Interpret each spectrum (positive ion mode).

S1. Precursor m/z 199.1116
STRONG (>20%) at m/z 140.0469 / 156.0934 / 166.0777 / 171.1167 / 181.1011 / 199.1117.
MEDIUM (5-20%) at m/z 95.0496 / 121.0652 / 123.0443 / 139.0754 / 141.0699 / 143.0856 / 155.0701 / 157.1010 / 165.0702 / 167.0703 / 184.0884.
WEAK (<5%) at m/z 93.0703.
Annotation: Ion formula C14H15O+; adduct and structure open. RT 2.7 min.
Peak formulas, by exact mass: m/z 199.1117 C14H15O+ (precursor); m/z 184.0884 C13H12O+•; m/z 181.1011 C14H13+ loss of H2O; m/z 171.1167 C13H15+ loss of CO; m/z 166.0777 C13H10+•; m/z 165.0702 C13H9+ loss of CH6O; m/z 157.1010 C12H13+ loss of C2H2O; m/z 156.0934 C12H12+•; m/z 143.0856 C11H11+ loss of C3H4O; m/z 141.0699 C11H9+ loss of C3H6O; m/z 121.0652 C8H9O+ loss of C6H6; m/z 95.0496 C6H7O+

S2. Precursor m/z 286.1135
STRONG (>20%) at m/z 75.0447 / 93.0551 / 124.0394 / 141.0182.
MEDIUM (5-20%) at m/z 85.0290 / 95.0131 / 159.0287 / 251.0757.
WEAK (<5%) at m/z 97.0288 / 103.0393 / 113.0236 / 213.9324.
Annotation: Ion formula C9H20NO9+; adduct and structure open. RT 0.7 min.
Peak formulas, by exact mass: m/z 251.0757 C9H15O8+ loss of H2O + NH3; m/z 159.0287 C6H7O5+; m/z 141.0182 C6H5O4+; m/z 103.0393 C4H7O3+; m/z 97.0288 C5H5O2+; m/z 95.0131 C5H3O2+; m/z 93.0551 C3H9O3+; m/z 85.0290 C4H5O2+; m/z 75.0447 C3H7O2+

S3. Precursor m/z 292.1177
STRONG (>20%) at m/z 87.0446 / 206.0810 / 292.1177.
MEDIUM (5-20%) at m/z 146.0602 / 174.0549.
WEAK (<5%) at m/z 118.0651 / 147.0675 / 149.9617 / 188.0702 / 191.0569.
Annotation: Ion formula probably C15H18NO5+. RT 1.5 min.
Peak formulas, by exact mass: m/z 292.1177 C15H18NO5+ (precursor); m/z 206.0810 C11H12NO3+ loss of C4H6O2; m/z 188.0702 C11H10NO2+; m/z 174.0549 C10H8NO2+; m/z 146.0602 C9H8NO+; m/z 87.0446 C4H7O2+

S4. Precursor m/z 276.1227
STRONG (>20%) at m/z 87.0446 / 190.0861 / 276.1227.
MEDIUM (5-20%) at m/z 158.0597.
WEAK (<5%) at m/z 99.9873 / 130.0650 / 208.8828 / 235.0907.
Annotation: Ion formula C15H18NO4+; adduct and structure open. RT 2.6 min.
Peak formulas, by exact mass: m/z 276.1227 C15H18NO4+ (precursor); m/z 190.0861 C11H12NO2+ loss of C4H6O2; m/z 158.0597 C10H8NO+; m/z 87.0446 C4H7O2+

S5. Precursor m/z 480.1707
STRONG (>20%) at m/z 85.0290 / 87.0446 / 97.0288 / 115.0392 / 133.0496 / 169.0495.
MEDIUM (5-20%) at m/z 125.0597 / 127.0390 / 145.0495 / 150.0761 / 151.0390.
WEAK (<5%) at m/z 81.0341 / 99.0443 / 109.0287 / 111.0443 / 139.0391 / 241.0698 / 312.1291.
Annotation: Ion C19H30NO13+, likely [M+NH4]+ of C19H26O13; structure open. Likely class: Tannins. RT 2.7 min.
Peak formulas, by exact mass: m/z 169.0495 C8H9O4+; m/z 151.0390 C8H7O3+; m/z 150.0761 C5H12NO4+; m/z 145.0495 C6H9O4+; m/z 133.0496 C5H9O4+; m/z 127.0390 C6H7O3+; m/z 125.0597 C7H9O2+; m/z 115.0392 C5H7O3+; m/z 111.0443 C6H7O2+; m/z 97.0288 C5H5O2+; m/z 87.0446 C4H7O2+; m/z 85.0290 C4H5O2+
Ranked candidates for C19H26O13 [M+NH4]+: COc1cc(C(=O)OC2OC(CO)C(O)C(O)C2OC2OCC(O)(CO)C2O)ccc1O: 0.05; COc1cc(C(=O)O)ccc1OC1OC(COC2OCC(O)(CO)C2O)C(O)C(O)C1O (in silico): 0.04; COc1cc(C(=O)O)ccc1OC1OC(CO)C(O)C(O)C1OC1OCC(O)(CO)C1O (in silico): 0.03; not listed: 0.88

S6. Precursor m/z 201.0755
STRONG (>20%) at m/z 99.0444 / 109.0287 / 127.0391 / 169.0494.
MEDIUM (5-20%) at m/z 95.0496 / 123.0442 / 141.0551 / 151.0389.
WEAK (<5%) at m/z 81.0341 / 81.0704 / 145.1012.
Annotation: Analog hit: 3-hydroxy-4-methoxy-2,3-dihydropyran-6-one | COC1=CC(=O)OCC1O | [M+H]+ | delta +56.0262 | +C3H4O. Formula C9H12O5, [M+H]+. The formula is firmer than the structure. RT 0.3 min.
Peak formulas, by exact mass: m/z 169.0494 C8H9O4+ loss of CH4O; m/z 151.0389 C8H7O3+ loss of CH6O2; m/z 141.0551 C7H9O3+ loss of C2H4O2; m/z 127.0391 C6H7O3+ loss of C3H6O2; m/z 123.0442 C7H7O2+ loss of C2H6O3; m/z 109.0287 C6H5O2+ loss of C3H8O3; m/z 99.0444 C5H7O2+

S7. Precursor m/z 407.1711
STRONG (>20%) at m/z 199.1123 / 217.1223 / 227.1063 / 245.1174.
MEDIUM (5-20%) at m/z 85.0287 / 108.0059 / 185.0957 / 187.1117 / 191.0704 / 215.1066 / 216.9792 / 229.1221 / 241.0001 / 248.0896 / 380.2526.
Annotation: Ion formula C21H27O8+; adduct and structure open. RT 2.7 min.
Peak formulas, by exact mass: m/z 245.1174 C15H17O3+; m/z 229.1221 C15H17O2+; m/z 227.1063 C15H15O2+; m/z 217.1223 C14H17O2+; m/z 215.1066 C14H15O2+; m/z 199.1123 C14H15O+; m/z 191.0704 C11H11O3+; m/z 187.1117 C13H15O+; m/z 185.0957 C13H13O+; m/z 85.0287 C4H5O2+

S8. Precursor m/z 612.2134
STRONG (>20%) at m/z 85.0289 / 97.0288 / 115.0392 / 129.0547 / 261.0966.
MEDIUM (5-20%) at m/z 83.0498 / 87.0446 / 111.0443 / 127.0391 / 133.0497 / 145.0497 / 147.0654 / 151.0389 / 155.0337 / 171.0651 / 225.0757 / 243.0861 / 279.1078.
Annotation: Ion formula C24H38NO17+; adduct and structure open. RT 2.7 min.
Peak formulas, by exact mass: m/z 279.1078 C11H19O8+; m/z 261.0966 C11H17O7+; m/z 243.0861 C11H15O6+; m/z 225.0757 C11H13O5+; m/z 171.0651 C8H11O4+; m/z 155.0337 C7H7O4+; m/z 151.0389 C8H7O3+; m/z 147.0654 C6H11O4+; m/z 145.0497 C6H9O4+; m/z 133.0497 C5H9O4+; m/z 129.0547 C6H9O3+; m/z 127.0391 C6H7O3+; m/z 115.0392 C5H7O3+; m/z 111.0443 C6H7O2+; m/z 97.0288 C5H5O2+; m/z 87.0446 C4H7O2+; m/z 85.0289 C4H5O2+; m/z 83.0498 C5H7O+

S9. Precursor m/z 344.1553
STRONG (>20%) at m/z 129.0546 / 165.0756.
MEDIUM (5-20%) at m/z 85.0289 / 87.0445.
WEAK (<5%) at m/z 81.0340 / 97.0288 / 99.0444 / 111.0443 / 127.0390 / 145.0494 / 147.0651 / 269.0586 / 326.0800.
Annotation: Ion formula C12H26NO10+; adduct and structure open. RT 0.6 min.
Peak formulas, by exact mass: m/z 165.0756 C6H13O5+; m/z 129.0546 C6H9O3+; m/z 97.0288 C5H5O2+; m/z 87.0445 C4H7O2+; m/z 85.0289 C4H5O2+

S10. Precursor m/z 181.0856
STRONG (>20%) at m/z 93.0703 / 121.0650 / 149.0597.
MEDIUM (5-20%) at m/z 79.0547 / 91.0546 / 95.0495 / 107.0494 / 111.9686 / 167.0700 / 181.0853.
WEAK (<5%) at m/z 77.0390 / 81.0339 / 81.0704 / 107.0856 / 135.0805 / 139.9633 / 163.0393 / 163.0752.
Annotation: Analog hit: 2,6-Dimethoxy-4-methylphenol | COc1cc(C)cc(OC)c1O | [M+H]+ | delta +12.0000 | +C. Likely C10H12O3, observed as [M+H]+. The link is tentative. RT 0.3 min.
Peak formulas, by exact mass: m/z 181.0853 C10H13O3+ (precursor); m/z 149.0597 C9H9O2+ loss of CH4O; m/z 121.0650 C8H9O+ loss of C2H4O2; m/z 107.0494 C7H7O+ loss of C3H6O2; m/z 95.0495 C6H7O+ loss of C4H6O2; m/z 93.0703 C7H9+ loss of C3H4O3; m/z 91.0546 C7H7+ loss of C3H6O3; m/z 81.0704 C6H9+; m/z 81.0339 C5H5O+; m/z 79.0547 C6H7+; m/z 77.0390 C6H5+

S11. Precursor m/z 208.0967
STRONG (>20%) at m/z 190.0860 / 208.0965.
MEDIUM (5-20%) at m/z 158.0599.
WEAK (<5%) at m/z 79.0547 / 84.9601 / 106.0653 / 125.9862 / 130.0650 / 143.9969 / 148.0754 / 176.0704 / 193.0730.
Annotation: Ion formula C11H14NO3+; adduct and structure open. RT 2.7 min.
Peak formulas, by exact mass: m/z 208.0965 C11H14NO3+ (precursor); m/z 190.0860 C11H12NO2+ loss of H2O; m/z 176.0704 C10H10NO2+ loss of CH4O; m/z 158.0599 C10H8NO+ loss of CH6O2; m/z 130.0650 C9H8N+ loss of C2H6O3

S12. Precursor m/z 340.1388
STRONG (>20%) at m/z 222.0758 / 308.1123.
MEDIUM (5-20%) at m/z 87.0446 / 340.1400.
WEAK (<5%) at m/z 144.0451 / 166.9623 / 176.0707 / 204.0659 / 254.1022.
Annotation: Ion formula C16H22NO7+; adduct and structure open. RT 1.0 min.
Peak formulas, by exact mass: m/z 340.1400 C16H22NO7+ (precursor); m/z 308.1123 C15H18NO6+ loss of CH4O; m/z 254.1022 C12H16NO5+ loss of C4H6O2; m/z 222.0758 C11H12NO4+; m/z 87.0446 C4H7O2+

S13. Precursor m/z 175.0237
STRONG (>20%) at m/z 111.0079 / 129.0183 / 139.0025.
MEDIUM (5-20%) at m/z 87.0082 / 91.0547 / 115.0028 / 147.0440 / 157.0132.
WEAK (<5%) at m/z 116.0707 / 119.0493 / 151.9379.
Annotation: Ion formula C6H7O6+; adduct and structure open. RT 0.8 min.
Peak formulas, by exact mass: m/z 157.0132 C6H5O5+ loss of H2O; m/z 129.0183 C5H5O4+ loss of CH2O2; m/z 115.0028 C4H3O4+ loss of C2H4O2; m/z 111.0079 C5H3O3+ loss of CH2O2 + H2O; m/z 87.0082 C3H3O3+ loss of C3H4O3

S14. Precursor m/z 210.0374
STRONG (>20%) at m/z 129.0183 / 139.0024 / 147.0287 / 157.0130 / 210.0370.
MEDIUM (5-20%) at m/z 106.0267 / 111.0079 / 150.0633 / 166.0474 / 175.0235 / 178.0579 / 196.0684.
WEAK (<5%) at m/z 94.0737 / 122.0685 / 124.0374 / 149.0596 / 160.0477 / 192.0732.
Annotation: Ion formula C7H9NNaO5+; adduct and structure open. This ion alone may not settle the call. RT 0.9 min.
Peak formulas, by exact mass: m/z 210.0370 C7H9NNaO5+ (precursor); m/z 166.0474 C6H9NNaO3+ loss of CO2; m/z 157.0130 C6H5O5+ loss of CH4NNa; m/z 147.0287 C5H7O5+ loss of C2H2NNa; m/z 129.0183 C5H5O4+ loss of C2H4NNaO; m/z 111.0079 C5H3O3+ loss of C2H6NNaO2; m/z 106.0267 C4H5NNaO+

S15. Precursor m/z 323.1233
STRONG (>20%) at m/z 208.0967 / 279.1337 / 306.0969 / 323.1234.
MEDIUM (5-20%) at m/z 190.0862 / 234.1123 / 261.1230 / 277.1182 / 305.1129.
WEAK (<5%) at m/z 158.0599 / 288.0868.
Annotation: Ion C15H19N2O6+, likely [M+H]+ of C15H18N2O6; structure open. Likely class: Carboxylic acids and derivatives. RT 1.3 min.
Peak formulas, by exact mass: m/z 323.1234 C15H19N2O6+ (precursor); m/z 306.0969 C15H16NO6+ loss of NH3; m/z 305.1129 C15H17N2O5+ loss of H2O; m/z 279.1337 C14H19N2O4+ loss of CO2; m/z 277.1182 C14H17N2O4+ loss of CH2O2; m/z 261.1230 C14H17N2O3+ loss of CH2O3; m/z 234.1123 C13H16NO3+ loss of C2H3NO3; m/z 208.0967 C11H14NO3+; m/z 190.0862 C11H12NO2+; m/z 158.0599 C10H8NO+

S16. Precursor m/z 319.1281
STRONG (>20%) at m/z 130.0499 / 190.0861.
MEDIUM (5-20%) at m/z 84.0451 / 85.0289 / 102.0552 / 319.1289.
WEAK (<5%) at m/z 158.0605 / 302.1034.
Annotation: Ion C16H19N2O5+, likely [M+H]+ of C16H18N2O5; structure open. Likely class: Carboxylic acids and derivatives. RT 2.5 min.
Peak formulas, by exact mass: m/z 319.1289 C16H19N2O5+ (precursor); m/z 190.0861 C11H12NO2+; m/z 130.0499 C5H8NO3+; m/z 102.0552 C4H8NO2+; m/z 85.0289 C4H5O2+; m/z 84.0451 C4H6NO+

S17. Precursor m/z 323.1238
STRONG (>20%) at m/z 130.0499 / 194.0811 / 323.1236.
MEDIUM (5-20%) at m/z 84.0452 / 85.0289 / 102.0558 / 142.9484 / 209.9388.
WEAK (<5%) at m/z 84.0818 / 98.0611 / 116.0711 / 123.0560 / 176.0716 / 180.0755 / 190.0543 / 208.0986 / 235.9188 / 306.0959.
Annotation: Ion formula C15H19N2O6+; adduct and structure open. RT 0.9 min.
Peak formulas, by exact mass: m/z 323.1236 C15H19N2O6+ (precursor); m/z 194.0811 C10H12NO3+; m/z 130.0499 C5H8NO3+; m/z 116.0711 C5H10NO2+; m/z 102.0558 C4H8NO2+; m/z 85.0289 C4H5O2+; m/z 84.0452 C4H6NO+

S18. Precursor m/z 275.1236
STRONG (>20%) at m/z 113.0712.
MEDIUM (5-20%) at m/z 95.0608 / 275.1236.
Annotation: Ion C11H19N2O6+, likely [M+H]+ of C11H18N2O6; structure open. Likely class: Organooxygen compounds. RT 0.6 min.
Peak formulas, by exact mass: m/z 275.1236 C11H19N2O6+ (precursor); m/z 113.0712 C5H9N2O+; m/z 95.0608 C5H7N2+
Ranked candidates for C11H18N2O6 [M+H]+: OCC1OC(OCCc2cnc[nH]2)C(O)C(O)C1O (in silico): 0.20; not listed: 0.80

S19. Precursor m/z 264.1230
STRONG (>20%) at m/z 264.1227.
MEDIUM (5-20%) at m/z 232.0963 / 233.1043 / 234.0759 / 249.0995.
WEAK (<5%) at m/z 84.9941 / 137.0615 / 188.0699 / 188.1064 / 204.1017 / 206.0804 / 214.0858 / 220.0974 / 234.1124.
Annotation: Ion formula C14H18NO4+; adduct and structure open. RT 1.5 min.
Peak formulas, by exact mass: m/z 264.1227 C14H18NO4+ (precursor); m/z 249.0995 C13H15NO4+•; m/z 234.1124 C13H16NO3+ loss of CH2O; m/z 234.0759 C12H12NO4+ loss of C2H6; m/z 233.1043 C13H15NO3+•; m/z 232.0963 C13H14NO3+ loss of CH4O; m/z 220.0974 C12H14NO3+ loss of C2H4O; m/z 214.0858 C13H12NO2+ loss of CH6O2; m/z 204.1017 C12H14NO2+ loss of C2H4O2; m/z 188.1064 C12H14NO+ loss of C2H4O3; m/z 188.0699 C11H10NO2+ loss of C3H8O2

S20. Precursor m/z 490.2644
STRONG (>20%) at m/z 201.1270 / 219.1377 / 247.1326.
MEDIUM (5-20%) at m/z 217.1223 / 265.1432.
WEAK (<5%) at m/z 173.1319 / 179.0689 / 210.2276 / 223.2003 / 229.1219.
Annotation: Ion formula probably C23H40NO10+. RT 1.3 min.
Peak formulas, by exact mass: m/z 265.1432 C15H21O4+; m/z 247.1326 C15H19O3+; m/z 219.1377 C14H19O2+; m/z 217.1223 C14H17O2+; m/z 201.1270 C14H17O+

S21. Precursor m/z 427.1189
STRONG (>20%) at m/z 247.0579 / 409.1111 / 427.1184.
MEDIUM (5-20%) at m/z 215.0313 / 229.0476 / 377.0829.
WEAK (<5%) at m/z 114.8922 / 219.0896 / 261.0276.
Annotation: C16H18ClF2N8O2+ fits the precursor and fragments; [M+H]+ of C16H17ClF2N8O2. Structure not assigned. RT 2.5 min.
Peak formulas, by exact mass: m/z 427.1184 C16H18ClF2N8O2+ (precursor); m/z 409.1111 C16H16ClF2N8O+ loss of H2O; m/z 377.0829 C15H12ClF2N8+ loss of CH6O2; m/z 229.0476 C9H5N6O2+; m/z 219.0896 C9H16ClN2O2+

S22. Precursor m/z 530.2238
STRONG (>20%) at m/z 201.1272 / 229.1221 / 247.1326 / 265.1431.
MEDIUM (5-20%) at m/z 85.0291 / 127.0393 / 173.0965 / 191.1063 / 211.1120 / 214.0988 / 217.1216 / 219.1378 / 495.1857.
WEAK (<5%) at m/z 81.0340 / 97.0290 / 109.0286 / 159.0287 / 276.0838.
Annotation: Ion C24H36NO12+, likely [M+NH4]+ of C24H32O12; structure open. RT 2.8 min.
Peak formulas, by exact mass: m/z 495.1857 C24H31O11+ loss of H2O + NH3; m/z 265.1431 C15H21O4+; m/z 247.1326 C15H19O3+; m/z 229.1221 C15H17O2+; m/z 219.1378 C14H19O2+; m/z 211.1120 C15H15O+; m/z 201.1272 C14H17O+; m/z 191.1063 C12H15O2+; m/z 173.0965 C12H13O+; m/z 127.0393 C6H7O3+; m/z 109.0286 C6H5O2+; m/z 97.0290 C5H5O2+; m/z 85.0291 C4H5O2+

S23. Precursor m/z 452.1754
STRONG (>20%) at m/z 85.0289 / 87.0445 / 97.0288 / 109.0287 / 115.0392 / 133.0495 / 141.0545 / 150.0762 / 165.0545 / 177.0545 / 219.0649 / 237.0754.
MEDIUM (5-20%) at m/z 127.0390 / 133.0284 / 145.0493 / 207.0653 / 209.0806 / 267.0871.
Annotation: Ion formula C18H30NO12+; adduct and structure open. RT 1.3 min.
Peak formulas, by exact mass: m/z 237.0754 C12H13O5+; m/z 219.0649 C12H11O4+; m/z 209.0806 C11H13O4+; m/z 207.0653 C11H11O4+; m/z 177.0545 C10H9O3+; m/z 165.0545 C9H9O3+; m/z 150.0762 C5H12NO4+; m/z 145.0493 C6H9O4+; m/z 141.0545 C7H9O3+; m/z 133.0495 C5H9O4+; m/z 133.0284 C8H5O2+; m/z 127.0390 C6H7O3+; m/z 115.0392 C5H7O3+; m/z 109.0287 C6H5O2+; m/z 97.0288 C5H5O2+; m/z 87.0445 C4H7O2+; m/z 85.0289 C4H5O2+

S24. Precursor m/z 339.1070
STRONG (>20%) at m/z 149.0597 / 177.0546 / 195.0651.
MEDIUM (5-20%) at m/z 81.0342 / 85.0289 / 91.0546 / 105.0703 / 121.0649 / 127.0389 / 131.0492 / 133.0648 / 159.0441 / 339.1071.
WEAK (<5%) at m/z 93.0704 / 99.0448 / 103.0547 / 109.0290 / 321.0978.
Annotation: Ion formula C16H19O8+; adduct and structure open. RT 2.8 min.
Peak formulas, by exact mass: m/z 339.1071 C16H19O8+ (precursor); m/z 195.0651 C10H11O4+; m/z 177.0546 C10H9O3+; m/z 159.0441 C10H7O2+; m/z 149.0597 C9H9O2+; m/z 133.0648 C9H9O+; m/z 131.0492 C9H7O+; m/z 127.0389 C6H7O3+; m/z 121.0649 C8H9O+; m/z 105.0703 C8H9+; m/z 91.0546 C7H7+; m/z 85.0289 C4H5O2+; m/z 81.0342 C5H5O+

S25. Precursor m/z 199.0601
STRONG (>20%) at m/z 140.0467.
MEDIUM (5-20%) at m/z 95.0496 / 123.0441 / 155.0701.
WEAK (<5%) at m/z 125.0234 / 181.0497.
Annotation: C9H10O5, seen as [M+H]+. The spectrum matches Syringic acid, COc1cc(C(=O)O)cc(OC)c1O (MSI level 2). Stereochemistry is not determined. Belongs to Benzenoids / Benzene and substituted derivatives. RT 2.4 min.
Peak formulas, by exact mass: m/z 181.0497 C9H9O4+ loss of H2O; m/z 155.0701 C8H11O3+ loss of CO2; m/z 140.0467 C7H8O3+•; m/z 125.0234 C6H5O3+ loss of C3H6O2; m/z 123.0441 C7H7O2+ loss of C2H4O3; m/z 95.0496 C6H7O+

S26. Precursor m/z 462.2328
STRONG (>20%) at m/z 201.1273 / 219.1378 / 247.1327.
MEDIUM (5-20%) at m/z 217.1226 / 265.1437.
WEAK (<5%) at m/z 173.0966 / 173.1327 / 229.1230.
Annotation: Ion C21H36NO10+, likely [M+NH4]+ of C21H32O10; structure open. RT 1.2 min.
Peak formulas, by exact mass: m/z 265.1437 C15H21O4+; m/z 247.1327 C15H19O3+; m/z 219.1378 C14H19O2+; m/z 217.1226 C14H17O2+; m/z 201.1273 C14H17O+

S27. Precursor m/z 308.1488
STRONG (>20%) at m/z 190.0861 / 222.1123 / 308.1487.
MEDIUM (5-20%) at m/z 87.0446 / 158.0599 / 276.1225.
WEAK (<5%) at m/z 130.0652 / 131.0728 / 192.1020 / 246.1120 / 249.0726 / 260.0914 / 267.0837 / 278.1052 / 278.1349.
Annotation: Ion formula C16H22NO5+; adduct and structure open. RT 2.5 min.
Peak formulas, by exact mass: m/z 308.1487 C16H22NO5+ (precursor); m/z 276.1225 C15H18NO4+ loss of CH4O; m/z 222.1123 C12H16NO3+ loss of C4H6O2; m/z 192.1020 C11H14NO2+; m/z 190.0861 C11H12NO2+; m/z 158.0599 C10H8NO+; m/z 87.0446 C4H7O2+

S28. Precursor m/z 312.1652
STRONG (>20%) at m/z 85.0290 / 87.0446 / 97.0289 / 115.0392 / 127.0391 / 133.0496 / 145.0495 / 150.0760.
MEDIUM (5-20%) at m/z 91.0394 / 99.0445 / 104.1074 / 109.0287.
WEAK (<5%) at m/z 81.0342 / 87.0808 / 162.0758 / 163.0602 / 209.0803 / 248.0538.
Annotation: Ion formula C12H26NO8+; adduct and structure open. RT 2.8 min.
Peak formulas, by exact mass: m/z 163.0602 C6H11O5+; m/z 150.0760 C5H12NO4+; m/z 145.0495 C6H9O4+; m/z 133.0496 C5H9O4+; m/z 127.0391 C6H7O3+; m/z 115.0392 C5H7O3+; m/z 109.0287 C6H5O2+; m/z 99.0445 C5H7O2+; m/z 97.0289 C5H5O2+; m/z 91.0394 C3H7O3+; m/z 87.0446 C4H7O2+; m/z 85.0290 C4H5O2+

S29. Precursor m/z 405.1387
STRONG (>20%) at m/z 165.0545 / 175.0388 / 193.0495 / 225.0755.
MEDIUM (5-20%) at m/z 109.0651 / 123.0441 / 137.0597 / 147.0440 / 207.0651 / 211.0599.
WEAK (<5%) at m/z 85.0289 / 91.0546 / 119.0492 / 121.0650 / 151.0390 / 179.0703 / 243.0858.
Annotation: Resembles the [M+H]+ spectrum of 6beta-hydroxyloganin (COC(=O)C1=COC(OC2OC(CO)C(O)C(O)C2O)C2C(C)C(O)C(O)C12, m/z 407.1548); the precursor differs by -H2. So [M+H]+ of C17H24O11. Treat the relationship as a lead only. RT 2.6 min.
Peak formulas, by exact mass: m/z 243.0858 C11H15O6+; m/z 225.0755 C11H13O5+; m/z 211.0599 C10H11O5+; m/z 207.0651 C11H11O4+; m/z 193.0495 C10H9O4+; m/z 179.0703 C10H11O3+; m/z 175.0388 C10H7O3+; m/z 165.0545 C9H9O3+; m/z 151.0390 C8H7O3+; m/z 147.0440 C9H7O2+; m/z 137.0597 C8H9O2+; m/z 123.0441 C7H7O2+; m/z 121.0650 C8H9O+; m/z 119.0492 C8H7O+; m/z 109.0651 C7H9O+; m/z 91.0546 C7H7+; m/z 85.0289 C4H5O2+

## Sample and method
Organism or sample type: Stachytarpheta cayennensis
MS platform: Q Exactive
Sample metadata: method: C18 reverse phase, positive mode, Q Exactive; material: plant; extract: methanol-water (4:1); latitude and longitude as deposited: 21.63 N, 158.05 W
Data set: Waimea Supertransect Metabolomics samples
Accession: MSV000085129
